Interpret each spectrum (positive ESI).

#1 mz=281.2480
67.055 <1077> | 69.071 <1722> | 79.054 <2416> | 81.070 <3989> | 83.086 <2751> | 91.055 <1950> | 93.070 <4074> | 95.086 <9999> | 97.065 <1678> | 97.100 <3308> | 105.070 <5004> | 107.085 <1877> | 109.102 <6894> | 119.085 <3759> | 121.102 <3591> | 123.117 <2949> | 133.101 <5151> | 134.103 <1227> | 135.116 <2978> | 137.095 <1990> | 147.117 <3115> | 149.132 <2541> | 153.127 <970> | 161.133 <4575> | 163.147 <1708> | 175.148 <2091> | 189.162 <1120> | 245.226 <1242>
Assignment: The ion is C18H33O2+. Class: Fatty Acyls. Estimated probability 1.00. Observed at 8.5 min.
Annotated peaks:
67.055: C5H7+
79.054: C6H7+
81.070: C6H9+
83.086: C6H11+
93.070: C7H9+
95.086: C7H11+
97.065: C6H9O+
97.100: C7H13+
105.070: C8H9+
107.085: C8H11+
109.102: C8H13+
119.085: C9H11+
121.102: C9H13+
123.117: C9H15+
133.101: C10H13+
135.116: C10H15+
137.095: C9H13O+
147.117: C11H15+
149.132: C11H17+
153.127: C10H17O+
163.147: C12H19+
245.226: C18H29+ (2 H2O lost)

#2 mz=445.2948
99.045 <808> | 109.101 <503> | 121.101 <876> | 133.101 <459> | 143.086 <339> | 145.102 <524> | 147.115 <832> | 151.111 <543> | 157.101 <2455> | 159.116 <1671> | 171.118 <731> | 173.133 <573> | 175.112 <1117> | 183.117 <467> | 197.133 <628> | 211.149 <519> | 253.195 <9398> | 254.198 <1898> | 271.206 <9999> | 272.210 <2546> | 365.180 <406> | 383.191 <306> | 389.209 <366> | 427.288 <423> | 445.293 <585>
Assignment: Ion C27H41O5+, likely [M+H]+ of C27H40O5; structure open. Class: Steroids and steroid derivatives. Estimated probability 0.96. Observed at 7.2 min.
Annotated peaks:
99.045: C5H7O2+
109.101: C8H13+
121.101: C9H13+
133.101: C10H13+
151.111: C10H15O+
157.101: C12H13+
159.116: C12H15+
171.118: C13H15+
173.133: C13H17+
175.112: C12H15O+
183.117: C14H15+
197.133: C15H17+
211.149: C16H19+
253.195: C19H25+
271.206: C19H27O+
445.293: C27H41O5+ precursor

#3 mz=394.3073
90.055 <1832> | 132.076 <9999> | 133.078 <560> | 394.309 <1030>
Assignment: Ion C22H40N3O3+, likely [M+H]+ of C22H39N3O3; structure open. Estimated probability 0.96. Observed at 7.0 min.
Annotated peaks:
90.055: C3H8NO2+
132.076: C4H10N3O2+
394.309: C22H40N3O3+ precursor

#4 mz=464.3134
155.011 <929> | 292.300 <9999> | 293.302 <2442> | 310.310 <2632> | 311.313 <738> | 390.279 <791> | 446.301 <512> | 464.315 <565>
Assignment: Ion C23H47NO6P+, likely [M+H]+ of C23H46NO6P; structure open. Class: Glycerophospholipids. Estimated probability 0.98. Observed at 7.3 min.
Annotated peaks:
155.011: C3H8O5P+
292.300: C20H38N+
310.310: C20H40NO+
464.315: C23H47NO6P+ precursor
Possible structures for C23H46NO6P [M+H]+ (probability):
CCCCCC=CCC=CCCCCCCCCNCCOP(=O)(O)OCC(O)CO (in silico) (14%)
not listed (86%)

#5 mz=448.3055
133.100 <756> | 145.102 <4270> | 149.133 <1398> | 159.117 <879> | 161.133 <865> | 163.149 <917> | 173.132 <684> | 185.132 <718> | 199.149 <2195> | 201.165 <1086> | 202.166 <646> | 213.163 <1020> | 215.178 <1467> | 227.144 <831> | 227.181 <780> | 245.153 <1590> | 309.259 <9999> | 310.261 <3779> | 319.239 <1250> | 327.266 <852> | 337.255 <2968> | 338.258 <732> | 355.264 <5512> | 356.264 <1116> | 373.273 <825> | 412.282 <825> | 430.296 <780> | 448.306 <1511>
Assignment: The ion is C26H42NO5+. Class: Steroids and steroid derivatives. Estimated probability 1.00. Observed at 5.6 min.
Annotated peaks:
145.102: C11H13+
149.133: C11H17+
159.117: C12H15+
161.133: C12H17+
163.149: C12H19+
173.132: C13H17+
185.132: C14H17+
199.149: C15H19+
213.163: C16H21+
245.153: C16H21O2+
309.259: C23H33+
355.264: C24H35O2+ (C2H7NO3 lost)
373.273: C24H37O3+ (C2H5NO2 lost)
430.296: C26H40NO4+ (H2O lost)
448.306: C26H42NO5+ precursor

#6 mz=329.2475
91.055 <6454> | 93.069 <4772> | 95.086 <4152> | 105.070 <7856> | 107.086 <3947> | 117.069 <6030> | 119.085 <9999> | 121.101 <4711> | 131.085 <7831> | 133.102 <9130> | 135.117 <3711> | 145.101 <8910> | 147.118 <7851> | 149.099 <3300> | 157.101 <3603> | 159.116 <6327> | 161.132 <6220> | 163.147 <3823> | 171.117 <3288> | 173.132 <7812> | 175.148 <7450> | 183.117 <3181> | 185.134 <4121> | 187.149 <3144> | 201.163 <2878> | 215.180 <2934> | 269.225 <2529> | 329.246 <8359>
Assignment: The ion is C22H33O2+. Estimated probability 1.00. Observed at 8.4 min.
Annotated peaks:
91.055: C7H7+
93.069: C7H9+
95.086: C7H11+
105.070: C8H9+
107.086: C8H11+
119.085: C9H11+
121.101: C9H13+
131.085: C10H11+
133.102: C10H13+
135.117: C10H15+
145.101: C11H13+
147.118: C11H15+
157.101: C12H13+
159.116: C12H15+
161.132: C12H17+
163.147: C12H19+
171.117: C13H15+
173.132: C13H17+
175.148: C13H19+
183.117: C14H15+
187.149: C14H19+
201.163: C15H21+
215.180: C16H23+
329.246: C22H33O2+ precursor

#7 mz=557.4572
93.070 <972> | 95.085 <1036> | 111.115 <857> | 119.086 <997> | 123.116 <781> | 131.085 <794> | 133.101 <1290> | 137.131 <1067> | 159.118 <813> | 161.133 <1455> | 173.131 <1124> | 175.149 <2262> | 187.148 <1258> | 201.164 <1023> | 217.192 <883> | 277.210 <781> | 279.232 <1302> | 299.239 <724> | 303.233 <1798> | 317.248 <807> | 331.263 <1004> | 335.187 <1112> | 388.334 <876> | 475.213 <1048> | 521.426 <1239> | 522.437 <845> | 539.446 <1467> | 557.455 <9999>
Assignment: The ion is C36H61O4+. Estimated probability 0.95. Observed at 7.1 min.
Annotated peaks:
93.070: C7H9+
95.085: C7H11+
119.086: C9H11+
123.116: C9H15+
131.085: C10H11+
133.101: C10H13+
137.131: C10H17+
159.118: C12H15+
161.133: C12H17+
175.149: C13H19+
187.148: C14H19+
201.164: C15H21+
279.232: C18H31O2+
303.233: C20H31O2+
317.248: C21H33O2+
331.263: C22H35O2+
388.334: C26H44O2+•
539.446: C36H59O3+ (H2O lost)
557.455: C36H61O4+ precursor

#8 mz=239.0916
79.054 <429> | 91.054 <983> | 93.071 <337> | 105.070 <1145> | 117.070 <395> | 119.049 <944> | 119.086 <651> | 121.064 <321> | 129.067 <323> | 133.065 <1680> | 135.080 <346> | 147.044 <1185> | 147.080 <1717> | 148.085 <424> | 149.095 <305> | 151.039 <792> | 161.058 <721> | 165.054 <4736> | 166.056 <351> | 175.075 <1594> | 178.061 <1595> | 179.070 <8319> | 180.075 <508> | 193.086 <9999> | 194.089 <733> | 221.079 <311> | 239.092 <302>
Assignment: Ion C12H15O5+, likely [M+H]+ of C12H14O5; structure open. Estimated probability 0.78. Observed at 4.6 min.
Annotated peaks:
79.054: C6H7+
91.054: C7H7+
105.070: C8H9+
119.049: C8H7O+
119.086: C9H11+
133.065: C9H9O+
147.044: C9H7O2+ (C3H8O3 lost)
147.080: C10H11O+ (C2H4O4 lost)
151.039: C8H7O3+ (C4H8O2 lost)
165.054: C9H9O3+ (C3H6O2 lost)
175.075: C11H11O2+ (CH2O2 + H2O lost)
179.070: C10H11O3+ (C2H4O2 lost)
193.086: C11H13O3+ (CH2O2 lost)
239.092: C12H15O5+ precursor
Possible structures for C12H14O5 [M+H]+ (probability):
3-carboxy-4-methyl-5-propylene-2-furanpropanoic acid, CC=Cc1oc(CCC(=O)O)c(C(=O)O)c1C (31%)
3,4-dimethyl-5-carboxyethyl-2-furanacrylic acid, Cc1c(C=CC(=O)O)oc(CCC(=O)O)c1C (5%)
not listed (64%)

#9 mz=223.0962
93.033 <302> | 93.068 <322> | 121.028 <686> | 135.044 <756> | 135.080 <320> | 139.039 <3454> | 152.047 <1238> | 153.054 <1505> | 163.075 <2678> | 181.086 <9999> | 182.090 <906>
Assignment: The ion is C12H15O4+. Class: Fatty Acyls. Estimated probability 1.00. Observed at 5.2 min.
Annotated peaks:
121.028: C7H5O2+
135.044: C8H7O2+ (C4H8O2 lost)
139.039: C7H7O3+ (C5H8O lost)
152.047: C8H8O3+•
153.054: C8H9O3+ (C4H6O lost)
163.075: C10H11O2+ (C2H4O2 lost)
181.086: C10H13O3+ (C2H2O lost)
Possible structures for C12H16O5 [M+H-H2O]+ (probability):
CMPF, CCCc1oc(CCC(=O)O)c(C(=O)O)c1C (30%)
not listed (70%)

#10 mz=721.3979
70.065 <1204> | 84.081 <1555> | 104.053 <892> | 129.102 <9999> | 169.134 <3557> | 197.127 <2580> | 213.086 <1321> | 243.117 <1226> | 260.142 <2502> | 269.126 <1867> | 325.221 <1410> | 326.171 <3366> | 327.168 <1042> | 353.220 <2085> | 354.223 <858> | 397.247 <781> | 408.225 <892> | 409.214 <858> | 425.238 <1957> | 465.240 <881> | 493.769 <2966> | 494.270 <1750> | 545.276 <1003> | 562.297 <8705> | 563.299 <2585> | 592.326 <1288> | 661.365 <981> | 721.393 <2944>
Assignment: Formula C41H49FN8O3 ([M+H]+), rings plus double bonds: 21. No structure assigned. Observed at 4.0 min.
Annotated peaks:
70.065: C4H8N+
84.081: C5H10N+
129.102: C6H13N2O+
169.134: C9H17N2O+
213.086: C7H11N5O3+•
260.142: C19H18N+
269.126: C12H13N8+
325.221: C14H27N7O2+•
326.171: C16H20N7O+
425.238: C29H30FN2+
545.276: C32H33N8O+
661.365: C40H46FN6O2+ (CH4N2O lost)
721.393: C41H50FN8O3+ precursor

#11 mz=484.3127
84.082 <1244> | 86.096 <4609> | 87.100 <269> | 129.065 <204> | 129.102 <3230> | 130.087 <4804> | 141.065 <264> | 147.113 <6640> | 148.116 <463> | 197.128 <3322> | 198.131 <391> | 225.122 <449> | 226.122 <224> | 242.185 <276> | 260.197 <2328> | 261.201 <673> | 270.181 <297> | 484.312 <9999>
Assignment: Ion C23H42N5O6+, likely [M+H]+ of C23H41N5O6; structure open. Class: Polypeptides. Estimated probability 0.95. Observed at 3.6 min.
Annotated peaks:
84.082: C5H10N+
86.096: C5H12N+
129.102: C6H13N2O+
130.087: C6H12NO2+
147.113: C6H15N2O2+
197.128: C10H17N2O2+
260.197: C12H26N3O3+
270.181: C13H24N3O3+
484.312: C23H42N5O6+ precursor
Possible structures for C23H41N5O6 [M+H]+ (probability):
CCC(C)C(NC(=O)C1CCC(=O)N1)C(=O)NC(CC(C)C)C(=O)NC(CCCCN)C(=O)O (in silico) (5%)
CC(C)CC(NC(=O)C(CC(C)C)NC(=O)C1CCC(=O)N1)C(=O)NC(CCCCN)C(=O)O (in silico) (5%)
not listed (90%)

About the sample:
Source: Homo sapiens
Acquired on: maXis
Clinical group: depression
Extract: ethanol-water (9:1)
Method: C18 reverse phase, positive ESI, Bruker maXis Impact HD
Material: blood plasma
Project: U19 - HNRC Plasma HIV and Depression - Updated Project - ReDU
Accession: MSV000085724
